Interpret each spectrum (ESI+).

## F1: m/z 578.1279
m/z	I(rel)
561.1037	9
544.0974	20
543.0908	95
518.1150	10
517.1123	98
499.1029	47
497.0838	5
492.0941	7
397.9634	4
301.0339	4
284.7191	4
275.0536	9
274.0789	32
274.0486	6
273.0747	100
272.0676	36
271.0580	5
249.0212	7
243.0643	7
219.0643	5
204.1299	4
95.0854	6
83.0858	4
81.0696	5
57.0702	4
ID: Ion C29H24NO12+, likely [M+NH4]+ of C29H20O12; structure open. Retention 318 s.
Assigned peaks: 57.0702 = C4H9+; 81.0696 = C6H9+; 83.0858 = C6H11+; 95.0854 = C7H11+; 219.0643 = C12H11O4+; 243.0643 = C14H11O4+; 272.0676 = C15H12O5+•; 273.0747 = C15H13O5+; 275.0536 = C14H11O6+; 301.0339 = C15H9O7+; 499.1029 = C28H19O9+; 517.1123 = C28H21O10+; 543.0908 = C29H19O11+; 544.0974 = C29H20O11+•; 561.1037 = C29H21O12+

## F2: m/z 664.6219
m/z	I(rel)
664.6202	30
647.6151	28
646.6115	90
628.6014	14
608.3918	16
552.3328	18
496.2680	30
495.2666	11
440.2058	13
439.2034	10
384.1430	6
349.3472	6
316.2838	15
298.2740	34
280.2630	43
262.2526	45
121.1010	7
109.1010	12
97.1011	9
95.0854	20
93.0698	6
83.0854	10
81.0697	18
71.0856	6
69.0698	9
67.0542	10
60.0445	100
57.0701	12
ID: The ion is C42H82NO4+. Likely class: Sphingolipids. Retention 601 s.
Assigned peaks: 57.0701 = C4H9+; 60.0445 = C2H6NO+; 67.0542 = C5H7+; 69.0698 = C5H9+; 71.0856 = C5H11+; 81.0697 = C6H9+; 83.0854 = C6H11+; 93.0698 = C7H9+; 95.0854 = C7H11+; 97.1011 = C7H13+; 109.1010 = C8H13+; 121.1010 = C9H13+; 262.2526 = C18H32N+; 280.2630 = C18H34NO+; 298.2740 = C18H36NO2+; 316.2838 = C18H38NO3+; 349.3472 = C24H45O+; 628.6014 = C42H78NO2+; 646.6115 = C42H80NO3+; 664.6202 = C42H82NO4+ (precursor)

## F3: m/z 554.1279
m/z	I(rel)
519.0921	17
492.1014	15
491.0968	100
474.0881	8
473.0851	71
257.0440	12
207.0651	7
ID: Ion C27H24NO12+, likely [M+NH4]+ of C27H20O12; structure open. Retention 295 s.
Assigned peaks: 207.0651 = C11H11O4+; 257.0440 = C14H9O5+; 473.0851 = C26H17O9+; 491.0968 = C26H19O10+; 519.0921 = C27H19O11+

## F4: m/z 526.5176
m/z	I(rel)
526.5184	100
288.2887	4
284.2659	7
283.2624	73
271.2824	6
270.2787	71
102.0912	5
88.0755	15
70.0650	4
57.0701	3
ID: The ion is C33H68NO3+. Retention 545 s.
Assigned peaks: 57.0701 = C4H9+; 270.2787 = C17H36NO+; 283.2624 = C18H35O2+; 288.2887 = C17H38NO2+; 526.5184 = C33H68NO3+ (precursor)

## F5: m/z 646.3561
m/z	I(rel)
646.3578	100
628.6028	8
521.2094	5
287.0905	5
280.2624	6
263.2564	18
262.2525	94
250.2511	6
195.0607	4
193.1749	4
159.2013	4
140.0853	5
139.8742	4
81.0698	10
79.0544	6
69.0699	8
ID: Ion C31H53KN5O7+, likely [M+K]+ of C31H53N5O7; structure open. Likely class: Peptidomimetics. This ion alone may not settle the call. Retention 581 s.
Assigned peaks: 69.0699 = C5H9+; 79.0544 = C6H7+; 81.0698 = C6H9+; 195.0607 = C5H11N2O6+; 262.2525 = C18H32N+; 280.2624 = C18H34NO+; 646.3578 = C31H53KN5O7+ (precursor)

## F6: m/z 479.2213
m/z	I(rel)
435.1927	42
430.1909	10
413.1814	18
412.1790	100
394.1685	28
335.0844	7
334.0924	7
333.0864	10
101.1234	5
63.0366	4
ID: Unknown. Retention 402 s.

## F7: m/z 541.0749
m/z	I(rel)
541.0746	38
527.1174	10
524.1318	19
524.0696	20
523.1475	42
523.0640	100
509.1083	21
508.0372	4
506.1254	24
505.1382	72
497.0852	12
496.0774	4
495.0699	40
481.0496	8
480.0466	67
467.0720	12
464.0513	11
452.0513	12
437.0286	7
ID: Ion C29H17O11+, likely [M+H]+ of C29H16O11; structure open. Retention 368 s.
Assigned peaks: 495.0699 = C28H15O9+; 497.0852 = C28H17O9+; 523.0640 = C29H15O10+; 541.0746 = C29H17O11+ (precursor)

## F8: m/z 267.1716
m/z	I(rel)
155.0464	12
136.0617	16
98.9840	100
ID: Ion C12H28O4P+, likely [M+H]+ of C12H27O4P; structure open. Likely class: Organic phosphoric acids and derivatives. Retention 385 s.
Assigned peaks: 98.9840 = H4O4P+; 155.0464 = C4H12O4P+
Ranked candidates for C12H27O4P [M+H]+: Tributyl phosphate, CCCCOP(=O)(OCCCC)OCCCC: 0.30; Triisobutyl phosphate, CC(C)COP(=O)(OCC(C)C)OCC(C)C: 0.05; other: 0.65

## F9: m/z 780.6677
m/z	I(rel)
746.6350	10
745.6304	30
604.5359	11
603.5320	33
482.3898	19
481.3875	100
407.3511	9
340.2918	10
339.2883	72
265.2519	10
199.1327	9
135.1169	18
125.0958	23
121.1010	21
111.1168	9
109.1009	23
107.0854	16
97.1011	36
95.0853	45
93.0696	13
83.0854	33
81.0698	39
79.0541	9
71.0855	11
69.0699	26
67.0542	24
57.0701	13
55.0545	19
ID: Ion C47H90NO7+, likely [M+NH4]+ of C47H86O7; structure open. Likely class: Glycerolipids. Retention 700 s.
Assigned peaks: 55.0545 = C4H7+; 57.0701 = C4H9+; 67.0542 = C5H7+; 69.0699 = C5H9+; 71.0855 = C5H11+; 79.0541 = C6H7+; 81.0698 = C6H9+; 83.0854 = C6H11+; 93.0696 = C7H9+; 95.0853 = C7H11+; 97.1011 = C7H13+; 107.0854 = C8H11+; 109.1009 = C8H13+; 111.1168 = C8H15+; 121.1010 = C9H13+; 125.0958 = C8H13O+; 135.1169 = C10H15+; 199.1327 = C11H19O3+; 265.2519 = C18H33O+; 339.2883 = C21H39O3+; 407.3511 = C26H47O3+; 481.3875 = C29H53O5+; 603.5320 = C39H71O4+; 745.6304 = C47H85O6+

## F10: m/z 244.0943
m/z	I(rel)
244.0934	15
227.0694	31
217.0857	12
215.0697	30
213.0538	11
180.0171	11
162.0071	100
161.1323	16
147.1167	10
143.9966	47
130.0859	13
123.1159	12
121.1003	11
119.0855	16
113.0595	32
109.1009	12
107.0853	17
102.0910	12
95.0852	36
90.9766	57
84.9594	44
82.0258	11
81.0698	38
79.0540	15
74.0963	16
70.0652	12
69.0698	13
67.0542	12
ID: The ion is C12H15NNaO3+. This ion alone may not settle the call. Retention 63 s.
Assigned peaks: 67.0542 = C5H7+; 69.0698 = C5H9+; 70.0652 = C4H8N+; 74.0963 = C4H12N+; 79.0540 = C6H7+; 81.0698 = C6H9+; 82.0258 = C2H5NNaO+; 95.0852 = C7H11+; 102.0910 = C5H12NO+; 107.0853 = C8H11+; 109.1009 = C8H13+; 113.0595 = C6H9O2+; 119.0855 = C9H11+; 121.1003 = C9H13+; 123.1159 = C9H15+; 130.0859 = C6H12NO2+; 147.1167 = C11H15+; 244.0934 = C12H15NNaO3+ (precursor)

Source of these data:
Instrument: Q Exactive
Run type: pooled QC
Method: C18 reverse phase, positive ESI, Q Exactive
Dataset: Chemical and Genetic Fungal Diversity
MassIVE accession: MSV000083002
